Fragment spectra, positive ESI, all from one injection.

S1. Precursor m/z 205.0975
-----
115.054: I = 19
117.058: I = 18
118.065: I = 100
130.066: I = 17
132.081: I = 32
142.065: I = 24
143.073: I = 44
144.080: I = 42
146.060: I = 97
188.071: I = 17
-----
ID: Assigned ions: 146.060 C9H8NO+, 118.065 C8H8N+. Level 2: Tryptophan | C11H12N2O2 | [M+H]+ | NC(Cc1c[nH]c2ccccc12)C(=O)O. Observed at 100 s.

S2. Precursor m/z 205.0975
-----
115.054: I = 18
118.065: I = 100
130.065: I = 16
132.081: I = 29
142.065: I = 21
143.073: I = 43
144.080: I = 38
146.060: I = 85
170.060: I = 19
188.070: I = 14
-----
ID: Fragments: 146.060 C9H8NO+, 118.065 C8H8N+. C11H12N2O2, seen as [M+H]+. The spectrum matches Tryptophan, OC(=O)C(N)Cc1c[nH]c2ccccc12 (MSI level 2). Observed at 105 s.

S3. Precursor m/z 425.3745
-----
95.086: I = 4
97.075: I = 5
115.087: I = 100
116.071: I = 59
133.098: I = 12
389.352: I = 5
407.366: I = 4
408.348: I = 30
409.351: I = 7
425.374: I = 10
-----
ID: Fragments: 408.348 C25H46NO3+, 133.098 C5H13N2O2+, 116.071 C5H10NO2+, 115.087 C5H11N2O+. [M+H]+ of FA 20:1 amide of ornithine, C25H48N2O3; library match, given at the level the spectrum supports. Observed at 422 s.

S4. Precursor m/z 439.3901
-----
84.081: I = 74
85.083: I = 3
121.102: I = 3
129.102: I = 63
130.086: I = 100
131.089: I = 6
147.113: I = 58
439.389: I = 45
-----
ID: Peaks explained: 147.113 C6H15N2O2+, 130.086 C6H12NO2+, 129.102 C6H13N2O+, 84.081 C5H10N+. C26H51N2O3+; most likely C26H50N2O3 as [M+H]+. No structure assigned. Class: Carboxylic acids and derivatives. Estimated probability 0.99. Observed at 423 s.

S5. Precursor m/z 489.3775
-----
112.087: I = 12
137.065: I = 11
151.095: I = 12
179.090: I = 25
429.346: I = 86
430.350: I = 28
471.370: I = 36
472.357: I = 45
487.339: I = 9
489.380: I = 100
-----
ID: C26H50N4NaO3+; most likely C26H50N4O3 as [M+Na]+. No structure assigned. This ion alone may not settle the call. Estimated probability 0.90. Observed at 428 s.

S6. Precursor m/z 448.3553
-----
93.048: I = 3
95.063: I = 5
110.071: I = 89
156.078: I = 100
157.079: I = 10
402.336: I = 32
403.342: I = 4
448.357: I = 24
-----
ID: Fragment formulas: 156.078 C6H10N3O2+, 110.071 C5H8N3+. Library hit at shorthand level: *NC(Cc1ncc[nH]1)C(=O)O with * = one 20:1 acyl chain | C26H45N3O3 | [M+H]+. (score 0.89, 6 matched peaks). Observed at 441 s.

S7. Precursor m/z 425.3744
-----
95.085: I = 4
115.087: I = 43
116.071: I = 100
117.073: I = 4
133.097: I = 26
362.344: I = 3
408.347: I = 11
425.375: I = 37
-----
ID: Lipid FA 20:1 amide of ornithine (C25H48N2O3, [M+H]+), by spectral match. The chain is known only by its carbons and double bonds. Observed at 442 s.

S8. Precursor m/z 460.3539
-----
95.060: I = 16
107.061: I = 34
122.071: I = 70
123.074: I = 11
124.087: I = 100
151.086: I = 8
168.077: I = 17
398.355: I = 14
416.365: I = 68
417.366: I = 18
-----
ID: Peaks explained: 124.087 C6H10N3+, 122.071 C6H8N3+. Tentative composition C27H46N3O3+. Estimated probability 0.71. Observed at 443 s.

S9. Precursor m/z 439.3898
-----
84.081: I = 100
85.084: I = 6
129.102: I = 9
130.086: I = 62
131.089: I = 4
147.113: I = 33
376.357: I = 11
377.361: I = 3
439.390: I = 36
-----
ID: Main product ions: 376.357 C25H46NO+, 147.113 C6H15N2O2+, 130.086 C6H12NO2+, 84.081 C5H10N+. C26H51N2O3+; most likely C26H50N2O3 as [M+H]+. No structure assigned. Estimated probability 0.99. Observed at 444 s.

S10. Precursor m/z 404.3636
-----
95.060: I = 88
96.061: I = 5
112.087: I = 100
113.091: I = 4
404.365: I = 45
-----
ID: Main product ions: 112.087 C5H10N3+, 95.060 C5H7N2+. C25H46N3O+; most likely C25H45N3O as [M+H]+. No structure assigned. Estimated probability 1.00. Observed at 460 s.
Chance of each structure for C25H45N3O [M+H]+: histamine-C20:1, CCCCCCCCC=CCCCCCCCCCC(=O)NCCc1ncc[nH]1: 0.13 | other: 0.87

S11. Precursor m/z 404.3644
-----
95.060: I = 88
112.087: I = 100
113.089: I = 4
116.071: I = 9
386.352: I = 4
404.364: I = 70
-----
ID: Main product ions: 386.352 C25H44N3+, 112.087 C5H10N3+, 95.060 C5H7N2+. C25H46N3O+; most likely C25H45N3O as [M+H]+. No structure assigned. Estimated probability 1.00. Observed at 464 s.
Chance of each structure for C25H45N3O [M+H]+: histamine-C20:1, CCCCCCCCC=CCCCCCCCCCC(=O)NCCc1ncc[nH]1: 0.13 | other: 0.87

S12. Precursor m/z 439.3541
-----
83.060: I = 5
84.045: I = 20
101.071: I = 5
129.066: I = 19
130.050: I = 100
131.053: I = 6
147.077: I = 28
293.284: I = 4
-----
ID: Fragment formulas: 147.077 C5H11N2O3+, 130.050 C5H8NO3+, 129.066 C5H9N2O2+, 101.071 C4H9N2O+, 84.045 C4H6NO+, 83.060 C4H7N2+. The ion is C25H47N2O4+. Estimated probability 0.99. Observed at 493 s.

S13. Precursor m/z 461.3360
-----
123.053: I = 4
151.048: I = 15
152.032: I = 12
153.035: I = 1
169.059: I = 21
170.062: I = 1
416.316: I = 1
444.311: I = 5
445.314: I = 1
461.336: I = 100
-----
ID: Fragments: 169.059 C5H10N2NaO3+, 152.032 C5H7NNaO3+, 151.048 C5H8N2NaO2+, 123.053 C4H8N2NaO+. C25H46N2NaO4+; most likely C25H46N2O4 as [M+Na]+. No structure assigned. Class: Carboxylic acids and derivatives. Estimated probability 0.98. Observed at 493 s.

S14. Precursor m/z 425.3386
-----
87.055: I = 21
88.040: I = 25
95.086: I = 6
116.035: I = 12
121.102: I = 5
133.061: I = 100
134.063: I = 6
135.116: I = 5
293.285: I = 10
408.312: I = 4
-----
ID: Assigned ions: 133.061 C4H9N2O3+, 116.035 C4H6NO3+, 88.040 C3H6NO2+, 87.055 C3H7N2O+. The ion is C24H45N2O4+. Class: Carboxylic acids and derivatives. Estimated probability 1.00. Observed at 494 s.

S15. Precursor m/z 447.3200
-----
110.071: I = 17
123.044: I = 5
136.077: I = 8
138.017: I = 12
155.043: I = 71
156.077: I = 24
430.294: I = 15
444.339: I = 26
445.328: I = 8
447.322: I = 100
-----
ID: Fragments: 430.294 C24H41NNaO4+, 155.043 C4H8N2NaO3+, 138.017 C4H5NNaO3+. C24H44N2NaO4+; most likely C24H44N2O4 as [M+Na]+. No structure assigned. Class: Carboxylic acids and derivatives. Estimated probability 0.98. Observed at 496 s.

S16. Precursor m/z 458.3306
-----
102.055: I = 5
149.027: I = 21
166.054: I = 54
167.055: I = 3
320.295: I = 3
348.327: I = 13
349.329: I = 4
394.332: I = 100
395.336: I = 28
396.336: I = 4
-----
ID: Fragments: 394.332 C24H44NO3+, 166.054 C5H12NO3S+. C25H48NO4S+; most likely C25H47NO4S as [M+H]+. No structure assigned. Class: Carboxylic acids and derivatives. Estimated probability 0.99. Observed at 496 s.

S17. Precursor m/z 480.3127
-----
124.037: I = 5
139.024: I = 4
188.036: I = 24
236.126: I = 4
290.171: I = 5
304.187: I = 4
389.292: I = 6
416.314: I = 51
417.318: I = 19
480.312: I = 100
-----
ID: C25H47NNaO4S+; most likely C25H47NO4S as [M+Na]+. No structure assigned. This ion alone may not settle the call. Estimated probability 0.92. Observed at 497 s.

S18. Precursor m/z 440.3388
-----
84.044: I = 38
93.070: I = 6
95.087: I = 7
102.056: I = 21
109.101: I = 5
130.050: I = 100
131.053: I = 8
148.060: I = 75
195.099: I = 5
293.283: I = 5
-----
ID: Main product ions: 148.060 C5H10NO4+, 130.050 C5H8NO3+. Tentative composition C25H46NO5+. Estimated probability 0.88. Observed at 501 s.

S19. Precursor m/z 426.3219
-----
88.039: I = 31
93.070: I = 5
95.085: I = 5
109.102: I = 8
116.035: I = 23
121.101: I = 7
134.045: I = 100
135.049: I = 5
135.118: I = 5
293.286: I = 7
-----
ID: Peaks explained: 134.045 C4H8NO4+, 116.035 C4H6NO3+, 109.102 C8H13+, 88.039 C3H6NO2+. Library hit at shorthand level: FA 20:1 amide of aspartic acid | C24H43NO5 | [M+H]+. Observed at 503 s.

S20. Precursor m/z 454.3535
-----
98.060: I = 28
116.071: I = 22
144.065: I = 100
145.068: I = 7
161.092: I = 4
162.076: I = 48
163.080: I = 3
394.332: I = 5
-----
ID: Fragment formulas: 162.076 C6H12NO4+, 144.065 C6H10NO3+. The ion is C26H48NO5+. Estimated probability 1.00. Observed at 505 s.

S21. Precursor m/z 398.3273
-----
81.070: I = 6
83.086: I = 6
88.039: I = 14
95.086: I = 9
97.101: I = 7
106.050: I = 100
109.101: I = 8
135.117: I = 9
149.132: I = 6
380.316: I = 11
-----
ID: Assigned ions: 106.050 C3H8NO3+, 88.039 C3H6NO2+. The ion is C23H44NO4+. Estimated probability 1.00. Observed at 506 s.

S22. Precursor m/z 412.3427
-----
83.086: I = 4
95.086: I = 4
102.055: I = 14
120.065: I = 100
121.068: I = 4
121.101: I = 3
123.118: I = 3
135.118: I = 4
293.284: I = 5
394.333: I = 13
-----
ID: Assigned ions: 394.333 C24H44NO3+, 293.284 C20H37O+, 120.065 C4H10NO3+, 102.055 C4H8NO2+. The ion is C24H46NO4+. Class: Carboxylic acids and derivatives. Estimated probability 1.00. Observed at 508 s.

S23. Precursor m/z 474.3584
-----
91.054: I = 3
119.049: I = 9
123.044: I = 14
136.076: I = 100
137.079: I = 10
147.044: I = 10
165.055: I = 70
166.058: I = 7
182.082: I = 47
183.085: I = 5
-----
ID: Fragment formulas: 182.082 C9H12NO3+, 165.055 C9H9O3+, 147.044 C9H7O2+, 136.076 C8H10NO+, 123.044 C7H7O2+, 119.049 C8H7O+. The ion is C29H48NO4+. Estimated probability 1.00. Observed at 522 s.

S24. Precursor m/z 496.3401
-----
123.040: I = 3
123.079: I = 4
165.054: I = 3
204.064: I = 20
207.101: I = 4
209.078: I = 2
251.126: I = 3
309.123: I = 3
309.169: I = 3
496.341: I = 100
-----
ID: C29H47NNaO4+; most likely C29H47NO4 as [M+Na]+. No structure assigned. This ion alone may not settle the call. Estimated probability 0.93. Observed at 523 s.

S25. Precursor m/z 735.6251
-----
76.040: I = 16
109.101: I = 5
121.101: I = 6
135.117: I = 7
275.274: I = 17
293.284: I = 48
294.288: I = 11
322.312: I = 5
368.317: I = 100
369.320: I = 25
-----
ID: Fragments: 368.317 C22H42NO3+, 293.284 C20H37O+, 275.274 C20H35+. The ion is C44H83N2O6+. Estimated probability 0.96. Observed at 524 s.

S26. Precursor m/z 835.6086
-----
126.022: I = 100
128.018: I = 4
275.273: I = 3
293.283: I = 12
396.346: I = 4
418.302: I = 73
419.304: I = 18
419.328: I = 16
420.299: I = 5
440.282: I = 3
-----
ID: No confident match or formula. Observed at 531 s.

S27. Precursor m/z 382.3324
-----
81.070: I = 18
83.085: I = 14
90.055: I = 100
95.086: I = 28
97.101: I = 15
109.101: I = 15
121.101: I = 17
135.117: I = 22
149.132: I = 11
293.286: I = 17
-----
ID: Fragment formulas: 95.086 C7H11+, 90.055 C3H8NO2+. The ion is C23H44NO3+. Estimated probability 1.00. Observed at 533 s.

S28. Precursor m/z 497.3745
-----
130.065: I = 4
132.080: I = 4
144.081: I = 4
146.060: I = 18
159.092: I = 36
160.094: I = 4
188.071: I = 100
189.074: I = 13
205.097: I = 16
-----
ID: Assigned ions: 205.097 C11H13N2O2+, 188.071 C11H10NO2+, 159.092 C10H11N2+, 146.060 C9H8NO+, 132.080 C9H10N+. The ion is C31H49N2O3+. Estimated probability 1.00. Observed at 546 s.

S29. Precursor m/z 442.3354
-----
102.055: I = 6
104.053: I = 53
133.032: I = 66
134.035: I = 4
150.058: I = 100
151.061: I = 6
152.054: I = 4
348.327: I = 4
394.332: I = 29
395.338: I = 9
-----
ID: Main product ions: 394.332 C24H44NO3+, 150.058 C5H12NO2S+, 133.032 C5H9O2S+, 104.053 C4H10NS+. FA 20:1 amide of methionine, C25H47NO3S, [M+H]+ (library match). Observed at 546 s.

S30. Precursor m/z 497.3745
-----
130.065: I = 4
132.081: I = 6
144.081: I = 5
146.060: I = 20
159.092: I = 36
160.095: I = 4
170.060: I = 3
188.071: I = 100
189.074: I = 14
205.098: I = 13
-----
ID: Fragments: 188.071 C11H10NO2+, 159.092 C10H11N2+. The ion is C31H49N2O3+. Class: Carboxylic acids and derivatives. Estimated probability 1.00. Observed at 548 s.

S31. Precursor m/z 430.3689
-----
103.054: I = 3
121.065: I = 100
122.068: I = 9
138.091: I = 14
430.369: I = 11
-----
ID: Main product ions: 138.091 C8H12NO+, 121.065 C8H9O+. The ion is C28H48NO2+. Class: Phenols. Estimated probability 0.97. Observed at 556 s.

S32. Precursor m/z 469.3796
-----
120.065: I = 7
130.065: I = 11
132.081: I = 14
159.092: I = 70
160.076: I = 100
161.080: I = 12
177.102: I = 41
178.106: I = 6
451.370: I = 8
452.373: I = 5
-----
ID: Assigned ions: 451.370 C30H47N2O+, 177.102 C10H13N2O+, 160.076 C10H10NO+, 159.092 C10H11N2+, 132.081 C9H10N+, 130.065 C9H8N+. C30H49N2O2+; most likely C30H48N2O2 as [M+H]+. No structure assigned. Estimated probability 0.98. Observed at 572 s.

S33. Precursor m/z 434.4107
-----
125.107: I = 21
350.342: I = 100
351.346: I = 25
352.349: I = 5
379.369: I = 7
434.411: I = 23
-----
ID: The ion is C27H52N3O+. Estimated probability 0.91. Observed at 576 s.

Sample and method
Instrument: maXis
Study design: Crude synthetic mixtures of N-acyl amides, made with fatty acids of different chain lengths and unsaturation, were analysed by LC-MS/MS. The spectra serve as reference standards for reverse metabolomics searches of public datasets. There is no biological comparison.
Run details: material: synthetic N-acyl amide mixture from C20:1 fatty acid; run type: standard; method: LC-MS/MS positive mode, maXis Q-ToF
Study: Synthetic mixtures of acyl amides
